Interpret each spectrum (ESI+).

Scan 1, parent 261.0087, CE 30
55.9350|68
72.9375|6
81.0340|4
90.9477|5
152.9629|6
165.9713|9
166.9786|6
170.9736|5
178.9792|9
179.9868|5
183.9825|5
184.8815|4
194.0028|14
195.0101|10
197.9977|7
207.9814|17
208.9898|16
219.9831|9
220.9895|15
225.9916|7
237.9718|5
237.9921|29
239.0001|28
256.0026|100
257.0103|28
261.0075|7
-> No annotation. Retention time: 426 s.

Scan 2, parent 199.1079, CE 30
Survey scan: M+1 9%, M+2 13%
69.0704|16 "C5H9+"
85.0398|36 "C3H5N2O+"
97.0396|23 "C4H5N2O+"
111.0551|14 "C5H7N2O+ (loss of C4H8O2)"
111.1166|7 "C8H15+ (loss of CN2O3)"
146.9615|4
148.9772|4
153.1022|100 "C8H13N2O+ (loss of CH2O2)"
199.1076|10 "C9H15N2O3+ (precursor)"
-> C9H15N2O3+; most likely C9H14N2O3 as [M+H]+. No structure assigned. (p = 0.95). Retention time: 426 s.
Candidates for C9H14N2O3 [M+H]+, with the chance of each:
- 25% 2-[(2-isocyanoacetyl)amino]-4-methylpentanoic acid, [C-]#[N+]CC(=O)NC(CC(C)C)C(=O)O
- 7% 4-methyl-2-(2-oxo-1H-imidazol-3-yl)pentanoic acid, CC(C)CC(C(=O)O)n1cc[nH]c1=O
- 68% other

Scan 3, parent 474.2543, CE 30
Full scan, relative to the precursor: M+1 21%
59.0498|4 "C3H7O+"
73.0289|100 "C3H5O2+"
86.0968|5
87.0441|10 "C4H7O2+"
89.0598|16 "C4H9O2+"
103.0390|31 "C4H7O3+"
133.0854|9
147.0655|5 "C6H11O4+"
191.0914|4 "C8H15O5+"
429.2340|4 "C18H37O11+ (loss of CH3NO)"
439.2163|20 "C19H35O11+ (loss of H2O + NH3)"
457.2273|6 "C19H37O12+ (loss of NH3)"
474.2531|27 "C19H40NO12+ (precursor)"
-> The ion is C19H40NO12+. (p = 0.95). Retention time: 431 s.

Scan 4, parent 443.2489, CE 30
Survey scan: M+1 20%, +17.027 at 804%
73.0288|100 "C3H5O2+"
87.0443|4 "C4H7O2+"
89.0597|73 "C4H9O2+"
117.0548|5 "C5H9O3+"
133.0858|48
177.1120|18 "C8H17O4+"
205.1074|7 "C9H17O5+"
415.2522|12 "C18H39O10+ (loss of CO)"
-> C19H39O11+; most likely C19H38O11 as [M+H]+. No structure assigned. (p = 0.76). Retention time: 430 s.
Candidates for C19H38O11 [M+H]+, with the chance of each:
- 17% O=COCCOCCOCCOCCOCCOCCOCCOCCOCCO (in silico)
- 5% O=C(O)CCOCCOCCOCCOCCOCCOCCOCCOCCO
- 78% other

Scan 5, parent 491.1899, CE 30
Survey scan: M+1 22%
257.0894|100 "C9H18KN2O4+"
258.0926|7
-> The ion is C21H32KN4O7+. This ion alone may not settle the call. (p = 0.96). Retention time: 432 s.

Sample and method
Instrument: Thermo Scientific Q Exactive Plus
MassIVE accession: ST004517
